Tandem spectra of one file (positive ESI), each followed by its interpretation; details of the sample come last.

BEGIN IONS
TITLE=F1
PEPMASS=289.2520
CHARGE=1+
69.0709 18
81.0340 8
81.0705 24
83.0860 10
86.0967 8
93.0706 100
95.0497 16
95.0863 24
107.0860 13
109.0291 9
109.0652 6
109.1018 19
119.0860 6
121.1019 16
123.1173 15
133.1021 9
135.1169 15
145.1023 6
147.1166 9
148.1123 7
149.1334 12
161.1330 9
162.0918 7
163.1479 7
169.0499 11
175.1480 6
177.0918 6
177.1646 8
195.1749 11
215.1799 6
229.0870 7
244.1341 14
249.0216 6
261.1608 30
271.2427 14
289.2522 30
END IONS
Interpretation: Ion formula C20H33O+; adduct and structure open. (p = 1.00). Retention 11.8 min.
Peak formulas, by exact mass: 69.0709: C5H9+; 81.0340: C5H5O+; 81.0705: C6H9+; 83.0860: C6H11+; 93.0706: C7H9+; 95.0497: C6H7O+; 95.0863: C7H11+; 107.0860: C8H11+; 109.0652: C7H9O+; 109.1018: C8H13+; 119.0860: C9H11+; 121.1019: C9H13+; 123.1173: C9H15+; 133.1021: C10H13+; 135.1169: C10H15+; 145.1023: C11H13+; 147.1166: C11H15+; 149.1334: C11H17+; 161.1330: C12H17+; 163.1479: C12H19+; 175.1480: C13H19+; 177.1646: C13H21+; 195.1749: C13H23O+ (loss of C7H10); 215.1799: C16H23+ (loss of C4H10O); 271.2427: C20H31+ (loss of H2O); 289.2522: C20H33O+ precursor

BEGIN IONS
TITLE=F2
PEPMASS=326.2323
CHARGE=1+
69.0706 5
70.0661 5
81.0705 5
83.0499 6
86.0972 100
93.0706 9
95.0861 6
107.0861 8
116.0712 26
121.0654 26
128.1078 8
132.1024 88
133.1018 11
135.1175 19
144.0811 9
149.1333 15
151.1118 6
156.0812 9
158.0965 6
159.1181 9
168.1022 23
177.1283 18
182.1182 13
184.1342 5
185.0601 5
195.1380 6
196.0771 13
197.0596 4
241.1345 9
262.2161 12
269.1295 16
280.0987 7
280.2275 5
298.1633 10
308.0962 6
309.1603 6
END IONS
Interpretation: Ion C18H32NO4+, likely [M+H]+ of C18H31NO4; structure open. (p = 0.86). Retention 11.8 min.
Peak formulas, by exact mass: 69.0706: C5H9+; 70.0661: C4H8N+; 81.0705: C6H9+; 83.0499: C5H7O+; 86.0972: C5H12N+; 93.0706: C7H9+; 95.0861: C7H11+; 107.0861: C8H11+; 116.0712: C5H10NO2+; 121.0654: C8H9O+; 128.1078: C7H14NO+; 132.1024: C6H14NO2+; 133.1018: C10H13+; 135.1175: C10H15+; 144.0811: C10H10N+; 149.1333: C11H17+; 151.1118: C10H15O+; 156.0812: C11H10N+; 158.0965: C11H12N+; 159.1181: C12H15+; 168.1022: C9H14NO2+; 177.1283: C12H17O+; 182.1182: C10H16NO2+; 184.1342: C10H18NO2+; 195.1380: C12H19O2+; 280.2275: C17H30NO2+ (loss of CH2O2)

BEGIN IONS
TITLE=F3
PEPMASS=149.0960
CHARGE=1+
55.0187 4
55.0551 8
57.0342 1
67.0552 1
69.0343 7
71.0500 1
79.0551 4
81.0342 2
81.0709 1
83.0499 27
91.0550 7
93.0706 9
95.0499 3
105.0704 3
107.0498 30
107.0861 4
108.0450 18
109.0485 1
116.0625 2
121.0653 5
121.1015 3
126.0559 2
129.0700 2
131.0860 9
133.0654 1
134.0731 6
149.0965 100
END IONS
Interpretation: Ion formula C10H13O+; adduct and structure open. (p = 1.00). Retention 11.8 min.
Peak formulas, by exact mass: 55.0187: C3H3O+ (loss of C7H10); 55.0551: C4H7+ (loss of C6H6O); 69.0343: C4H5O+ (loss of C6H8); 79.0551: C6H7+ (loss of C4H6O); 81.0342: C5H5O+ (loss of C5H8); 83.0499: C5H7O+ (loss of C5H6); 91.0550: C7H7+ (loss of C3H6O); 93.0706: C7H9+ (loss of C3H4O); 95.0499: C6H7O+ (loss of C4H6); 105.0704: C8H9+ (loss of C2H4O); 107.0498: C7H7O+ (loss of C3H6); 107.0861: C8H11+ (loss of C2H2O); 121.0653: C8H9O+ (loss of C2H4); 121.1015: C9H13+ (loss of CO); 131.0860: C10H11+ (loss of H2O); 134.0731: C9H10O+•; 149.0965: C10H13O+ precursor

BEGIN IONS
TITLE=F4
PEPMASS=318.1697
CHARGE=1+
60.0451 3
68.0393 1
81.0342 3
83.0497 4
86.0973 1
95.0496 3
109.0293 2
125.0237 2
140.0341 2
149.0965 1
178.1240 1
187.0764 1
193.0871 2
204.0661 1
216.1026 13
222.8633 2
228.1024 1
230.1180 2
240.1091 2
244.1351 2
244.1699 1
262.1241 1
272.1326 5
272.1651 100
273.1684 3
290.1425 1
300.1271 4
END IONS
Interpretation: Ion formula C18H24NO4+; adduct and structure open. (p = 0.99). Retention 11.8 min.
Peak formulas, by exact mass: 216.1026: C13H14NO2+; 272.1651: C17H22NO2+ (loss of CH2O2)

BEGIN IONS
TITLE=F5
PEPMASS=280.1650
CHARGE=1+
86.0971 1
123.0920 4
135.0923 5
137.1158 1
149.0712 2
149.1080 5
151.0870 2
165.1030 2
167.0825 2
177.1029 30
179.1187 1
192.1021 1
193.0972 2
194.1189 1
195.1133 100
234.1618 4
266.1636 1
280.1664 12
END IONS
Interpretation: Tentative composition C14H22N3O3+. (p = 0.63). Retention 11.8 min.
Peak formulas, by exact mass: 123.0920: C7H11N2+; 135.0923: C8H11N2+; 149.1080: C9H13N2+; 177.1029: C10H13N2O+; 195.1133: C10H15N2O2+ (loss of C4H7NO); 234.1618: C13H20N3O+ (loss of CH2O2); 280.1664: C14H22N3O3+ precursor

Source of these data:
Source given for the study: cereal vinegar sediment (food)
Acquired on: Q Exactive HF-X
This injection: extract: 80% methanol; method: positive mode, HSS T3, Q Exactive HF-X; material: cereal vinegar sediment
Title: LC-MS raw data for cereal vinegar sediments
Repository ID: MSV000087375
